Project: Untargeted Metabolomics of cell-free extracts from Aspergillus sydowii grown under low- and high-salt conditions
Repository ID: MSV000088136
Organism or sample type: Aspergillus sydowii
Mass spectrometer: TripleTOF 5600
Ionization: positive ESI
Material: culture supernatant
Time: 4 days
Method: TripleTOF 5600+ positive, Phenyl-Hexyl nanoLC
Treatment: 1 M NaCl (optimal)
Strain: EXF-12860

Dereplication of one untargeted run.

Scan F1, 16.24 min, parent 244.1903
244.192 (I=6) C13H26NO3+ (precursor)
227.165 (I=3)
226.180 (I=100) C13H24NO2+
208.170 (I=38) C13H22NO+
198.186 (I=4)
181.158 (I=3)
180.175 (I=10) C12H22N+
163.148 (I=4) C12H19+
Assignment: The ion is C13H26NO3+.

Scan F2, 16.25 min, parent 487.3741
244.190 (I=13) C13H26NO3+
227.161 (I=2)
226.180 (I=100) C13H24NO2+
208.169 (I=12) C13H22NO+
180.174 (I=3)
Assignment: The ion is C26H51N2O6+.

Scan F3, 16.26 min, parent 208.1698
208.170 (I=92) C13H22NO+ (precursor)
193.157 (I=8)
191.138 (I=3)
191.108 (I=19)
190.178 (I=6)
190.158 (I=11) C13H20N+
190.109 (I=10)
180.176 (I=100) C12H22N+
173.102 (I=11)
163.148 (I=4)
162.125 (I=3)
161.974 (I=8)
152.043 (I=4)
145.098 (I=4)
135.118 (I=5) C10H15+
124.114 (I=3)
124.107 (I=2)
107.087 (I=4) C8H11+
81.073 (I=9)
Assignment: The ion is C13H22NO+.

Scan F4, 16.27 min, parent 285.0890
267.228 (I=2)
267.101 (I=2)
243.912 (I=3)
239.085 (I=100) C11H15N2O2S+
183.022 (I=4)
171.023 (I=39) C6H7N2O2S+
153.996 (I=11) C6H4NO2S+
Assignment: Ion C12H17N2O4S+, likely [M+H]+ of C12H16N2O4S; structure open.
Ranked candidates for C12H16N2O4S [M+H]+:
CCC(C)C(NC(=O)c1cc(C(N)=O)cs1)C(=O)O, p=19%
3-methyl-2-[(2-nitrophenyl)sulfanylamino]pentanoic acid, CCC(C)C(NSc1ccccc1[N+](=O)[O-])C(=O)O, p=12%
none of these, p=69%

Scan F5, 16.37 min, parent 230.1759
212.129 (I=6)
188.986 (I=9)
184.133 (I=100) C10H18NO2+
160.953 (I=3)
156.140 (I=8) C9H18NO+
132.101 (I=10) C6H14NO2+
118.086 (I=3)
86.097 (I=10) C5H12N+
85.066 (I=2)
72.082 (I=5) C4H10N+
Assignment: Ion C12H24NO3+, likely [M+H]+ of C12H23NO3; structure open.

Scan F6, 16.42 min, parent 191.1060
191.106 (I=100) C12H15O2+ (precursor)
173.096 (I=88) C12H13O+
149.958 (I=3)
149.950 (I=4)
145.114 (I=4)
145.101 (I=26) C11H13+
133.066 (I=57) C9H9O+
131.087 (I=21) C10H11+
129.069 (I=5) C10H9+
121.073 (I=4)
121.065 (I=15) C8H9O+
121.033 (I=4)
91.058 (I=3)
71.051 (I=4)
55.020 (I=3)
Assignment: Ion C12H15O2+, likely [M+H]+ of C12H14O2; structure open.

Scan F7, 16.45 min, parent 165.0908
165.091 (I=100) C10H13O2+ (precursor)
149.049 (I=2)
147.079 (I=12) C10H11O+
124.027 (I=10)
121.102 (I=49) C9H13+
119.088 (I=5)
105.071 (I=4) C8H9+
105.064 (I=2)
Assignment: The ion is C10H13O2+.

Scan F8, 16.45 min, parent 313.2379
295.227 (I=100) C18H31O3+
277.215 (I=98) C18H29O2+
267.088 (I=5)
259.204 (I=9) C18H27O+
249.224 (I=13) C17H29O+
241.189 (I=5)
231.209 (I=11) C17H27+
181.120 (I=5)
171.098 (I=14)
167.138 (I=5)
165.131 (I=4)
161.129 (I=4)
155.106 (I=6) C9H15O2+
149.133 (I=8) C11H17+
149.020 (I=4)
147.114 (I=5)
143.090 (I=4)
139.111 (I=6) C9H15O+
137.095 (I=4) C9H13O+
125.099 (I=4)
109.100 (I=8)
91.054 (I=5) C7H7+
Assignment: The ion is C18H33O4+. This ion alone may not settle the call.

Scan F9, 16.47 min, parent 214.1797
214.180 (I=100) C12H24NO2+ (precursor)
197.153 (I=49) C12H21O2+
196.142 (I=5)
185.102 (I=4)
179.144 (I=34) C12H19O+
173.007 (I=6)
167.090 (I=2)
161.132 (I=37) C12H17+
158.025 (I=6)
141.095 (I=2)
137.133 (I=7) C10H17+
137.090 (I=2)
135.112 (I=2)
133.103 (I=7) C10H13+
121.101 (I=4) C9H13+
109.101 (I=2)
97.065 (I=3) C6H9O+
95.087 (I=9)
85.067 (I=4)
83.087 (I=3)
81.072 (I=4)
69.073 (I=2)
Assignment: The ion is C12H24NO2+.

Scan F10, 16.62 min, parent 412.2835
412.286 (I=100) C26H38NO3+ (precursor)
337.251 (I=50) C24H33O+
336.210 (I=2)
319.238 (I=14)
309.260 (I=1)
295.253 (I=1)
293.225 (I=3) C22H29+
241.195 (I=2)
227.182 (I=2)
227.144 (I=4) C16H19O+
225.163 (I=2) C17H21+
224.127 (I=1)
223.148 (I=2) C17H19+
215.175 (I=2)
214.141 (I=2)
213.169 (I=2)
209.134 (I=6) C16H17+
201.168 (I=2)
199.149 (I=5) C15H19+
198.115 (I=2)
197.132 (I=2)
158.082 (I=2)
Assignment: The ion is C26H38NO3+. May be an in-source fragment.

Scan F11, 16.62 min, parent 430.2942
430.293 (I=49) C26H40NO4+ (precursor)
412.284 (I=100) C26H38NO3+
370.242 (I=2)
337.254 (I=44) C24H33O+
319.245 (I=16) C24H31+
304.186 (I=3)
295.251 (I=2)
295.228 (I=2)
255.172 (I=3)
241.195 (I=3)
227.143 (I=5) C16H19O+
225.160 (I=2)
213.163 (I=3)
209.132 (I=4)
199.149 (I=2)
158.079 (I=3)
Assignment: The ion is C26H40NO4+.

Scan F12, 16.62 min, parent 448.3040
432.085 (I=3)
430.298 (I=22) C26H40NO4+
412.285 (I=100) C26H38NO3+
394.272 (I=2)
370.228 (I=3)
355.276 (I=3)
344.018 (I=2)
337.279 (I=3)
337.251 (I=49) C24H33O+
319.242 (I=18) C24H31+
295.240 (I=2)
243.181 (I=3)
229.157 (I=3)
227.176 (I=3)
227.143 (I=6) C16H19O+
213.162 (I=4)
209.134 (I=5) C16H17+
199.150 (I=2)
136.061 (I=9) C4H10NO4+
Assignment: The ion is C26H42NO5+.

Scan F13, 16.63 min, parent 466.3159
448.300 (I=2)
430.296 (I=20) C26H40NO4+
412.286 (I=100) C26H38NO3+
337.255 (I=32) C24H33O+
319.243 (I=11) C24H31+
227.143 (I=3) C16H19O+
209.131 (I=2) C16H17+
Assignment: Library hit: glycocholic acid; C26H43NO6; [M+H]+; CC(CCC(=O)NCC(=O)O)C1CCC2C3C(O)CC4CC(O)CCC4(C)C3CC(O)C12C.

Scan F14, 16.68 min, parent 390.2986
372.296 (I=15)
372.282 (I=3)
354.279 (I=100) C24H36NO+
337.254 (I=41) C24H33O+
327.265 (I=4)
319.232 (I=9)
241.168 (I=4)
239.189 (I=4)
227.139 (I=10)
209.128 (I=3)
171.123 (I=4)
100.072 (I=5)
Assignment: The ion is C24H40NO3+.

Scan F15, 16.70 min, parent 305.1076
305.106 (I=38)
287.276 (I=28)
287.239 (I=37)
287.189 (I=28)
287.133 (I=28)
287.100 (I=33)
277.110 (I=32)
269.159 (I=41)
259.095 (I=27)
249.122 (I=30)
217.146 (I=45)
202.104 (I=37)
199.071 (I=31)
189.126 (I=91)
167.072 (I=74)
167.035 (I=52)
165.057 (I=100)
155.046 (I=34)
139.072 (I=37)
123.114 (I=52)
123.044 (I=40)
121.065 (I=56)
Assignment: No annotation.

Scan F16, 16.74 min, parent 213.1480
195.149 (I=9)
195.137 (I=51) C12H19O2+
195.099 (I=7)
195.051 (I=9)
185.146 (I=23)
177.126 (I=22)
167.145 (I=34)
159.118 (I=15) C12H15+
155.038 (I=6)
153.088 (I=8)
149.133 (I=100) C11H17+
133.110 (I=6)
123.119 (I=7)
121.103 (I=11)
111.084 (I=13)
109.101 (I=8) C8H13+
107.092 (I=5)
97.101 (I=11) C7H13+
97.074 (I=6)
93.077 (I=17)
83.087 (I=24) C6H11+
69.069 (I=13) C5H9+
Assignment: The ion is C12H21O3+.

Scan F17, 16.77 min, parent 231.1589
213.148 (I=100) C12H21O3+
213.036 (I=2)
195.139 (I=3)
185.135 (I=8)
184.987 (I=3)
177.126 (I=5)
173.011 (I=7)
171.110 (I=6)
167.144 (I=18) C11H19O+
159.116 (I=5) C12H15+
149.134 (I=20) C11H17+
143.959 (I=6)
133.101 (I=4)
132.104 (I=7)
129.050 (I=2)
107.084 (I=3)
97.065 (I=3)
87.096 (I=2)
Assignment: Ion C12H23O4+, likely [M+H]+ of C12H22O4; structure open. Likely class: Fatty Acyls.
Ranked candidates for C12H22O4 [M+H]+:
Dodecanedioic acid, O=C(O)CCCCCCCCCCC(=O)O, p=35%
none of these, p=65%

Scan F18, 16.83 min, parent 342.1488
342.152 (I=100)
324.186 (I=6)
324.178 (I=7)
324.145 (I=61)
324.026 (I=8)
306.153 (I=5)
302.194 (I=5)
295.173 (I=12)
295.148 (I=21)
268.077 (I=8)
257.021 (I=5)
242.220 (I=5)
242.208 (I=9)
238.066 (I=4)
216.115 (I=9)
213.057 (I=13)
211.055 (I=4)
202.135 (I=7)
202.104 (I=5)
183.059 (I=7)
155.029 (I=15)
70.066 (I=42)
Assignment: Unknown.

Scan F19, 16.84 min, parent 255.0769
255.077 (I=60) C14H11N2O3+ (precursor)
237.223 (I=6)
237.187 (I=2)
237.149 (I=3)
237.099 (I=3)
237.066 (I=100) C14H9N2O2+
227.086 (I=7)
209.070 (I=34) C13H9N2O+
Assignment: Ion C14H11N2O3+, likely [M+H]+ of C14H10N2O3; structure open.
Ranked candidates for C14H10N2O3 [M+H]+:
6-(hydroxymethyl)phenazine-1-carboxylic acid, O=C(O)c1cccc2nc3c(CO)cccc3nc12, p=23%
none of these, p=77%

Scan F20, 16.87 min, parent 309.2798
309.280 (I=92) C20H37O2+ (precursor)
291.269 (I=100) C20H35O+
291.229 (I=8)
291.158 (I=8)
273.262 (I=46)
219.214 (I=9)
217.193 (I=8)
203.180 (I=11)
191.180 (I=8) C14H23+
189.164 (I=10)
177.163 (I=23) C13H21+
175.153 (I=8)
165.129 (I=23)
163.150 (I=24)
149.132 (I=23) C11H17+
147.116 (I=16) C11H15+
137.135 (I=22)
135.116 (I=24)
123.116 (I=20) C9H15+
109.103 (I=13)
95.084 (I=14)
81.069 (I=9) C6H9+
Assignment: The ion is C20H37O2+.

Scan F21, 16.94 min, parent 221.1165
221.117 (I=45) C13H17O3+ (precursor)
206.163 (I=5)
203.189 (I=5)
203.174 (I=13)
203.143 (I=10)
203.120 (I=4)
203.099 (I=19)
193.159 (I=45)
175.149 (I=18)
175.112 (I=100) C12H15O+
175.023 (I=4)
165.113 (I=3)
165.092 (I=23) C10H13O2+
153.091 (I=10) C9H13O2+
151.076 (I=4) C9H11O2+
139.036 (I=5)
137.099 (I=12)
134.109 (I=5)
133.064 (I=18) C9H9O+
107.085 (I=3)
107.048 (I=4) C7H7O+
57.073 (I=4)
Assignment: The ion is C13H17O3+.

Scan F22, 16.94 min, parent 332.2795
332.282 (I=20) C18H38NO4+ (precursor)
314.268 (I=100) C18H36NO3+
296.259 (I=11) C18H34NO2+
254.247 (I=10) C16H32NO+
Assignment: The ion is C18H38NO4+.
Ranked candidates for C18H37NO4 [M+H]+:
1-dodecyl-2-(hydroxymethyl)piperidine-3,4,5-triol, CCCCCCCCCCCCN1CC(O)C(O)C(O)C1CO, p=16%
2-dodecyl-2-(hydroxymethyl)piperidine-3,4,5-triol, CCCCCCCCCCCCC1(CO)NCC(O)C(O)C1O, p=3%
none of these, p=81%

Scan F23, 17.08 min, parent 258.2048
240.197 (I=100) C14H26NO2+
223.173 (I=3)
222.185 (I=27) C14H24NO+
215.129 (I=3)
212.202 (I=3)
195.179 (I=5)
194.193 (I=20)
177.159 (I=2)
170.008 (I=2)
Assignment: The ion is C14H28NO3+. This ion alone may not settle the call.

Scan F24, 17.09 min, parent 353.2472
353.250 (I=100) C24H33O2+ (precursor)
335.240 (I=28) C24H31O+
317.226 (I=11) C24H29+
317.198 (I=1)
311.208 (I=2)
307.255 (I=1)
297.186 (I=9) C20H25O2+
285.182 (I=6)
283.170 (I=2) C19H23O2+
275.179 (I=2) C21H23+
271.171 (I=25) C18H23O2+
267.177 (I=1)
261.167 (I=1)
253.159 (I=12) C18H21O+
249.164 (I=1) C19H21+
245.154 (I=9) C16H21O2+
243.137 (I=1) C16H19O2+
235.147 (I=8) C18H19+
227.147 (I=2)
225.166 (I=2) C17H21+
209.135 (I=3)
143.088 (I=1)
Assignment: The ion is C24H33O2+.

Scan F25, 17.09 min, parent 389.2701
389.271 (I=30) C24H37O4+ (precursor)
371.261 (I=51) C24H35O3+
353.250 (I=100) C24H33O2+
335.237 (I=65) C24H31O+
325.266 (I=2)
317.227 (I=15) C24H29+
311.206 (I=4)
307.249 (I=4)
297.186 (I=4)
293.186 (I=2)
285.188 (I=3)
271.171 (I=15) C18H23O2+
253.158 (I=8)
245.153 (I=13) C16H21O2+
243.140 (I=3)
241.158 (I=3)
235.147 (I=5)
227.141 (I=3)
225.164 (I=3)
211.151 (I=2)
Assignment: The ion is C24H37O4+.
